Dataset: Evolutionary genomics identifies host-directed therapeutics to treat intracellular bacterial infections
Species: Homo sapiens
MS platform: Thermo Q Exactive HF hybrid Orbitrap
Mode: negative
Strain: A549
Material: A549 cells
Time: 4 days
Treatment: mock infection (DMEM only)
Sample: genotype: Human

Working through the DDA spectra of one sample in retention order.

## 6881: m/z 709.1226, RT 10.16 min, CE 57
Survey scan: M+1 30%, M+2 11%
611.1454 100 C22H26F3N4O13- (CH3ClO3 lost)
306.0769 37
128.0351 34 C5H6NO3-
143.0464 26
74.0246 17 C2H4NO2-
144.1880 15
289.0630 15
502.1523 13
ID: Precursor ion composition C23H29ClF3N4O16-; no structure assigned.

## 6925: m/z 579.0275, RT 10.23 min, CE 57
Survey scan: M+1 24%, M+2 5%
78.9591 100 O3P-
402.9952 25 C9H13N2O12P2-
158.9254 21
579.0278 19 C15H21N2O18P2- (precursor)
323.0285 12 C9H12N2O9P-
96.9696 7 H2O4P-
254.9912 7 C6H8O9P-
111.0200 7 C4H3N2O2-
272.9578 3
384.9838 2 C9H11N2O11P2-
305.0171 1 C9H10N2O8P-
62.9642 1
ID: [M-H]-, C15H22N2O18P2, O=C(O)C1OC(OP(=O)(O)OP(=O)(O)OCC2OC(n3ccc(=O)[nH]c3=O)C(O)C2O)C(O)C(O)C1O, Uridine 5'-diphosphoglucuronic acid [level 2] Isomers are not excluded.

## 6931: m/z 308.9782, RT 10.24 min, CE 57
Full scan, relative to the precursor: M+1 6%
78.9591 100 O3P-
211.0013 82 C5H8O7P- (H3PO4 lost)
96.9697 33 H2O4P-
138.9794 5 C2H4O5P-
ID: Composition C5H11O11P2-; not identified further. Estimated probability 0.97.

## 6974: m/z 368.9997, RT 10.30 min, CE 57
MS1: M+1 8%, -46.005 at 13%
78.9591 100 O3P-
96.9695 75 H2O4P-
368.9989 45 C7H15O13P2- (precursor)
271.0222 13 C7H12O9P- (H3PO4 lost)
199.0019 9 C4H8O7P-
158.9249 6
97.0063 4 CH6O3P-
248.1583 4
183.2105 4
50.9844 3
56.9861 3
ID: Composition C7H15O13P2-; not identified further. Likely class: Organooxygen compounds. Estimated probability 1.00.
